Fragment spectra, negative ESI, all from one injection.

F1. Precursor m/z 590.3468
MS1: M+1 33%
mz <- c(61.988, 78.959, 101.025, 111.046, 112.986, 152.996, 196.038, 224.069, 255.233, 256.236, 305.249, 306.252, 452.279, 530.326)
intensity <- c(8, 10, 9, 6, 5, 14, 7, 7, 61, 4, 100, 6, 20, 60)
ion <- c(NA, "O3P-", "C4H5O3-", "C6H7O2-", NA, "C3H6O5P-", "C5H11NO5P-", "C7H15NO5P-", "C16H31O2-", NA, "C20H33O2-", NA, "C21H43NO7P- (C8H10O2 lost)", "C27H49NO7P- (C2H4O2 lost)")
Result: LPC 20:3, C28H52NO7P, [M+HCOO]-; lysophosphatidylcholine by its class-specific fragments. Observed at 5.1 min. Collision energy 28.

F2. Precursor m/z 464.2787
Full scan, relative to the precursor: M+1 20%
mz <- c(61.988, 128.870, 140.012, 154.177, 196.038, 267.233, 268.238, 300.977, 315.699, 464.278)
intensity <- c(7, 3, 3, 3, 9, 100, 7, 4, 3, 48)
ion <- c(NA, NA, NA, NA, "C5H11NO5P-", "C17H31O2- (C5H12NO5P lost)", NA, NA, NA, "precursor")
Result: Fragments are those of a lysophosphatidylethanolamine. Mass fits LPE 17:1, C22H44NO7P, as [M-H]-. Observed at 5.1 min. Collision energy 28.

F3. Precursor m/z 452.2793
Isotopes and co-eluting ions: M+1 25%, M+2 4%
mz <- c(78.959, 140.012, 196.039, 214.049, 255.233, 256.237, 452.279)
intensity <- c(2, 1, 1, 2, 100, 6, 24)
ion <- c(NA, NA, NA, NA, "C16H31O2- (C5H12NO5P lost)", NA, "precursor")
Result: Lipid: LPE 16:0 (C21H44NO7P, [M-H]-). Possibly an in-source product of F1. Observed at 5.1 min. Collision energy 28.

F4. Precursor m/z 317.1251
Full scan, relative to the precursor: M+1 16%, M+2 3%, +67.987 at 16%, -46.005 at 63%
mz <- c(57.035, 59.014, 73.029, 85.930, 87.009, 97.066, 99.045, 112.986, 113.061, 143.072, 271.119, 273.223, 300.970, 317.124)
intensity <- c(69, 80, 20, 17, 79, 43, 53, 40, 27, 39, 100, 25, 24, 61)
ion <- c("C3H5O-", "C2H3O2-", "C3H5O2-", NA, "C3H3O3-", "C6H9O-", "C5H7O2-", NA, "C6H9O2-", "C7H11O3- (C7H10O5 lost)", "C13H19O6- (CH2O2 lost)", NA, NA, "precursor")
Result: The ion is C14H21O8-. Observed at 5.1 min. Collision energy 28.

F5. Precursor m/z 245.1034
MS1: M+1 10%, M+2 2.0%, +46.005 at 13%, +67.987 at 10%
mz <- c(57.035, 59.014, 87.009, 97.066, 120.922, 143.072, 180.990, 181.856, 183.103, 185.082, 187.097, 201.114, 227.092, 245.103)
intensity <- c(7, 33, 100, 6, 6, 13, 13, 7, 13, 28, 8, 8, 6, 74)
ion <- c("C3H5O- (C8H12O5 lost)", "C2H3O2- (C9H14O4 lost)", "C3H3O3- (C8H14O3 lost)", "C6H9O- (C5H8O5 lost)", NA, "C7H11O3- (C4H6O3 lost)", NA, NA, "C10H15O3- (CH2O3 lost)", "C9H13O4- (C2H4O2 lost)", "C9H15O4- (C2H2O2 lost)", "C10H17O4- (CO2 lost)", "C11H15O5- (H2O lost)", "precursor")
Result: The ion is C11H17O6-. Observed at 5.1 min. Collision energy 28.

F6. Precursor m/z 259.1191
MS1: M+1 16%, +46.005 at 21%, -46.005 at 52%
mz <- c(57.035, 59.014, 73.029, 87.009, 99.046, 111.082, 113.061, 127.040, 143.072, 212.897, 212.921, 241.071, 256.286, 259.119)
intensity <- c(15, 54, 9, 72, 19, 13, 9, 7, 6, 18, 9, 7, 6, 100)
ion <- c("C3H5O-", "C2H3O2-", "C3H5O2- (C9H14O4 lost)", "C3H3O3- (C9H16O3 lost)", "C5H7O2- (C7H12O4 lost)", "C7H11O- (C5H8O5 lost)", "C6H9O2- (C6H10O4 lost)", "C6H7O3- (C6H12O3 lost)", "C7H11O3- (C5H8O3 lost)", NA, NA, NA, NA, "precursor")
Result: The ion is C12H19O6-. Observed at 5.1 min. Collision energy 28.

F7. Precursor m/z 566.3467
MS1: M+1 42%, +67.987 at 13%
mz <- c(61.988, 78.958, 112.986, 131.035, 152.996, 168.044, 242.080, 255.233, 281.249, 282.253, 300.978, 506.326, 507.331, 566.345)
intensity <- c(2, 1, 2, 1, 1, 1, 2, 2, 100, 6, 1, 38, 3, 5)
ion <- c(NA, NA, NA, NA, NA, NA, NA, NA, "C18H33O2-", NA, NA, "C25H49NO7P- (C2H4O2 lost)", NA, "precursor")
Result: LPC 18:1, C26H52NO7P, [M+HCOO]-; lysophosphatidylcholine by its class-specific fragments. The chain is known only by its carbons and double bonds. Observed at 5.1 min. Collision energy 28.

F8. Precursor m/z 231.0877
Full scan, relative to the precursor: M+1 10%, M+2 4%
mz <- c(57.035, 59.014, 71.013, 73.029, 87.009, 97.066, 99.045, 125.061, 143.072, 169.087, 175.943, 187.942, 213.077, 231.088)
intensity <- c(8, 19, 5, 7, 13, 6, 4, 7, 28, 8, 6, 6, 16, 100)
ion <- c("C3H5O- (C7H10O5 lost)", "C2H3O2- (C8H12O4 lost)", "C3H3O2- (C7H12O4 lost)", "C3H5O2- (C7H10O4 lost)", "C3H3O3- (C7H12O3 lost)", "C6H9O- (C4H6O5 lost)", "C5H7O2- (C5H8O4 lost)", "C7H9O2- (C3H6O4 lost)", "C7H11O3- (C3H4O3 lost)", "C9H13O3- (CH2O3 lost)", NA, NA, "C10H13O5- (H2O lost)", "precursor")
Result: The ion is C10H15O6-. Observed at 5.1 min. Collision energy 28.

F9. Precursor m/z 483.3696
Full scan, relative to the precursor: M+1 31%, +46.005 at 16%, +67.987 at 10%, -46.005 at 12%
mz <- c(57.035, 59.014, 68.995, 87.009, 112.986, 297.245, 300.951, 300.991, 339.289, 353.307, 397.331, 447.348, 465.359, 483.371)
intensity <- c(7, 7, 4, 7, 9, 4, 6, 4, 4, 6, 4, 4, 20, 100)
ion <- c("C3H5O-", "C2H3O2-", NA, "C3H3O3-", NA, NA, NA, NA, NA, "C22H41O3- (C6H10O3 lost)", "C24H45O4- (C4H6O2 lost)", "C28H47O4- (2 H2O lost)", "C28H49O5- (H2O lost)", "precursor")
Result: The ion is C28H51O6-. Observed at 5.1 min. Collision energy 28.

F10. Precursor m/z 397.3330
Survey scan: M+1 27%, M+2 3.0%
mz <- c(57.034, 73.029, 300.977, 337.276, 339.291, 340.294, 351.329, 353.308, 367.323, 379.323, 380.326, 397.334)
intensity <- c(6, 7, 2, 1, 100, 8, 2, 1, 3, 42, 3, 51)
ion <- c("C3H5O-", "C3H5O2-", NA, NA, "C21H39O3- (C3H6O lost)", NA, NA, NA, NA, "C24H43O3- (H2O lost)", NA, "precursor")
Result: The ion is C24H45O4-. Observed at 5.1 min. Collision energy 28.

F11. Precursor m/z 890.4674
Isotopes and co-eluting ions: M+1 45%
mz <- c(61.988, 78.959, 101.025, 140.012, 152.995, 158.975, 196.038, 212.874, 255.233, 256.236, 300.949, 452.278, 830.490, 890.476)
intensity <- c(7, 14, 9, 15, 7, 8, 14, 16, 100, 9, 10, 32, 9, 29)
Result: No annotation. Observed at 5.1 min. Collision energy 28.

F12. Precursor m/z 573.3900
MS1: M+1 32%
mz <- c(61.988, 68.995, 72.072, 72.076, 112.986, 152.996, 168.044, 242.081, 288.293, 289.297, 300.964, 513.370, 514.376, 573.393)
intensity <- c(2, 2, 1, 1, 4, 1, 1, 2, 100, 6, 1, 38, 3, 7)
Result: Unknown. Observed at 5.1 min. Collision energy 28.

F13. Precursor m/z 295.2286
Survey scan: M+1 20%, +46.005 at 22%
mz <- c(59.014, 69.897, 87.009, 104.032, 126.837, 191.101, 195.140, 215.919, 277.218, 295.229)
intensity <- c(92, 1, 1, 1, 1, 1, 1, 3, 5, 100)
ion <- c("C2H3O2-", NA, NA, NA, NA, NA, NA, NA, "C18H29O2- (H2O lost)", "precursor")
Result: The ion is C18H31O3-. Observed at 5.1 min. Collision energy 28.

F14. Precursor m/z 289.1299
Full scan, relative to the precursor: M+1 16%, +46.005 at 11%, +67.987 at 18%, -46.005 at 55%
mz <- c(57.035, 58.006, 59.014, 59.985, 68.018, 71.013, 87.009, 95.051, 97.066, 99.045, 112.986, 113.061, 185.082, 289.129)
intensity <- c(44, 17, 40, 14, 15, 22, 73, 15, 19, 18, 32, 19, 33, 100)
ion <- c("C3H5O-", NA, "C2H3O2-", NA, NA, "C3H3O2-", "C3H3O3-", "C6H7O- (C7H14O6 lost)", "C6H9O- (C7H12O6 lost)", "C5H7O2- (C8H14O5 lost)", NA, "C6H9O2- (C7H12O5 lost)", "C9H13O4- (C4H8O3 lost)", "precursor")
Result: Ion formula probably C13H21O7-. Observed at 5.2 min. Collision energy 28.

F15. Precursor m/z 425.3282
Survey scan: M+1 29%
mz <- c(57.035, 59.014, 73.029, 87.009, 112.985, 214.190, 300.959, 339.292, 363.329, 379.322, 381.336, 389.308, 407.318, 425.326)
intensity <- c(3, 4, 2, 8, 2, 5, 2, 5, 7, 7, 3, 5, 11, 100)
ion <- c("C3H5O-", "C2H3O2-", "C3H5O2-", "C3H3O3-", NA, NA, NA, "C21H39O3- (C4H6O2 lost)", NA, "C24H43O3- (CH2O2 lost)", NA, "C25H41O3- (2 H2O lost)", "C25H43O4- (H2O lost)", "precursor")
Result: The ion is C25H45O5-. Observed at 5.2 min. Collision energy 28.

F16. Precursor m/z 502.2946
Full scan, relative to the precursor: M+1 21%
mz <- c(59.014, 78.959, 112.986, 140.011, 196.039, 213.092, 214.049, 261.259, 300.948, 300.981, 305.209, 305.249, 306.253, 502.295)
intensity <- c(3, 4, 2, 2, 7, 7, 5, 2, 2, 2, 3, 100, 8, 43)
ion <- c(NA, NA, NA, NA, "C5H11NO5P-", "C14H13O2-", "C5H13NO6P-", NA, NA, NA, NA, "C20H33O2- (C5H12NO5P lost)", NA, "precursor")
Result: lysophosphatidylethanolamine; LPE 20:3; C25H46NO7P; [M-H]-. Observed at 5.2 min. Collision energy 28.

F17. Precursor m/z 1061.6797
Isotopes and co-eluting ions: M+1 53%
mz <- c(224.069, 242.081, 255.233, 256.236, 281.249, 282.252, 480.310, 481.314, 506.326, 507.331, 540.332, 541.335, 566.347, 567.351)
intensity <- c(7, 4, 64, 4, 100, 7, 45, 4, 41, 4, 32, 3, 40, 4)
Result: No confident match or formula. Observed at 5.2 min. Collision energy 28.

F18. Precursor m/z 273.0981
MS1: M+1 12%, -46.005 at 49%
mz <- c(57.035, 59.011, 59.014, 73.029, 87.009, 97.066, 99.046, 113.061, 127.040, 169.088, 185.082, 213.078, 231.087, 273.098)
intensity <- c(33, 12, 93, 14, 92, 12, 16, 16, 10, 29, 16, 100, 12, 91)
ion <- c("C3H5O-", NA, "C2H3O2-", "C3H5O2-", "C3H3O3- (C9H14O4 lost)", "C6H9O- (C6H8O6 lost)", "C5H7O2- (C7H10O5 lost)", "C6H9O2- (C6H8O5 lost)", "C6H7O3- (C6H10O4 lost)", "C9H13O3- (C3H4O4 lost)", "C9H13O4- (C3H4O3 lost)", "C10H13O5- (C2H4O2 lost)", "C10H15O6- (C2H2O lost)", "precursor")
Result: The ion is C12H17O7-. Observed at 5.2 min. Collision energy 28.

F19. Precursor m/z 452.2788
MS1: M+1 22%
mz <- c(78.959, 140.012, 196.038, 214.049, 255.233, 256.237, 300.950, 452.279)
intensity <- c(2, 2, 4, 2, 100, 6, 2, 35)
ion <- c(NA, NA, NA, NA, "C16H31O2- (C5H12NO5P lost)", NA, NA, "precursor")
Result: Level 3: LPE 16:0 | C21H44NO7P | [M-H]-. Observed at 5.2 min. Collision energy 28.

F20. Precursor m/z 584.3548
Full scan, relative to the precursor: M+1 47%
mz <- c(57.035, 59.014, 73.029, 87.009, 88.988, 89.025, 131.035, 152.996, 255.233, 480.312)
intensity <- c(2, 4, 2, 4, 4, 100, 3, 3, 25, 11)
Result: No annotation. Observed at 5.2 min. Collision energy 28.

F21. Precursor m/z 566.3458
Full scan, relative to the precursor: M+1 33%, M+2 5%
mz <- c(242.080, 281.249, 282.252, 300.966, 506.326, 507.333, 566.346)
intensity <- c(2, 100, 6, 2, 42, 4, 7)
ion <- c(NA, "C18H33O2-", NA, NA, "C25H49NO7P- (C2H4O2 lost)", NA, "precursor")
Result: Lipid: LPC 18:1 (C26H52NO7P, [M+HCOO]-). Double-bond position and branching are not determined. Possibly an in-source product of F17. Observed at 5.2 min. Collision energy 28.

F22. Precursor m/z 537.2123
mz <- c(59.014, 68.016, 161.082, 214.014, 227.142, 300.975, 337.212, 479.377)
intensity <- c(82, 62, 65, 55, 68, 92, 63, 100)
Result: No confident match or formula. Observed at 5.3 min. Collision energy 28.

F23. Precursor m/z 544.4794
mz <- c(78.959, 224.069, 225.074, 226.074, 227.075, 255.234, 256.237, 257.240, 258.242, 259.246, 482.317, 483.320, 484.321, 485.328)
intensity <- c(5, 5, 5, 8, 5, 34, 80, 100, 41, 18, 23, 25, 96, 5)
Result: No confident match or formula. Observed at 5.3 min. Collision energy 28.

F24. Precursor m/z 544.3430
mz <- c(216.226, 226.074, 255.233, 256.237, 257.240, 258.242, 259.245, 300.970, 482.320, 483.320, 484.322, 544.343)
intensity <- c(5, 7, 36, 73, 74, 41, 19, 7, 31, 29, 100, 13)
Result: No confident match or formula. Observed at 5.3 min. Collision energy 28.

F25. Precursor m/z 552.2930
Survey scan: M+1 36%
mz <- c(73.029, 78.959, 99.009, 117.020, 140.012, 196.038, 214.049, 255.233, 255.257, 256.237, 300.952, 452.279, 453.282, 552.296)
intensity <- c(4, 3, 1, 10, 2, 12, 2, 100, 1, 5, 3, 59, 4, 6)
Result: Unknown. Observed at 5.3 min. Collision energy 28.

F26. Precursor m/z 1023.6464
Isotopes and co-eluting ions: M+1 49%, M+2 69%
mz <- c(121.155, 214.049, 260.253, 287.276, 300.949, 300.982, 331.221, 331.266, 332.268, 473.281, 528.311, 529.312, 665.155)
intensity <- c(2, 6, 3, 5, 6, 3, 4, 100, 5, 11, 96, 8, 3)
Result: Not annotated. Observed at 5.3 min. Collision energy 28.

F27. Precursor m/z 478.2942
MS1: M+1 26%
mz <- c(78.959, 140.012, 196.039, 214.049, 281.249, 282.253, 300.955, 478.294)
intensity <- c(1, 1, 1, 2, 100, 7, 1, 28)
ion <- c(NA, NA, NA, NA, "C18H33O2- (C5H12NO5P lost)", NA, NA, "precursor")
Result: Fragments are those of a lysophosphatidylethanolamine. Mass fits LPE 18:1, C23H46NO7P, as [M-H]-. Observed at 5.3 min. Collision energy 28.

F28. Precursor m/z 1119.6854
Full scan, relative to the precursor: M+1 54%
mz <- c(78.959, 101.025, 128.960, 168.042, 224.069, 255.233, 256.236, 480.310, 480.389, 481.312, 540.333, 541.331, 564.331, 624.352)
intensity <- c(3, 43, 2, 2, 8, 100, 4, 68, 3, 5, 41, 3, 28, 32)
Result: No confident match or formula. Observed at 5.3 min. Collision energy 28.

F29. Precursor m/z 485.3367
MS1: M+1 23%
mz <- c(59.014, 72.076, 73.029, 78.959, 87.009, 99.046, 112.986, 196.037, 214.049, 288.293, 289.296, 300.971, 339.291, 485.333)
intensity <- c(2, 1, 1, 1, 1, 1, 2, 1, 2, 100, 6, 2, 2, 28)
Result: Not annotated. Observed at 5.3 min. Collision energy 28.

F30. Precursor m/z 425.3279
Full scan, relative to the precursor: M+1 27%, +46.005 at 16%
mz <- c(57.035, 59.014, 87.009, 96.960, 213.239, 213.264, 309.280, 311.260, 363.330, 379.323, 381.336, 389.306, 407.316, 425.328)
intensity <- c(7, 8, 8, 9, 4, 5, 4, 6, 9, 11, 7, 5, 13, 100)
ion <- c("C3H5O-", "C2H3O2-", "C3H3O3-", NA, NA, NA, "C20H37O2- (C5H8O3 lost)", "C19H35O3- (C6H10O2 lost)", NA, "C24H43O3- (CH2O2 lost)", NA, "C25H41O3- (2 H2O lost)", "C25H43O4- (H2O lost)", "precursor")
Result: The ion is C25H45O5-. Observed at 5.3 min. Collision energy 28.

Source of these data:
Sample origin: Mus musculus
Mass spectrometer: Thermo Q Exactive HF hybrid Orbitrap
Sample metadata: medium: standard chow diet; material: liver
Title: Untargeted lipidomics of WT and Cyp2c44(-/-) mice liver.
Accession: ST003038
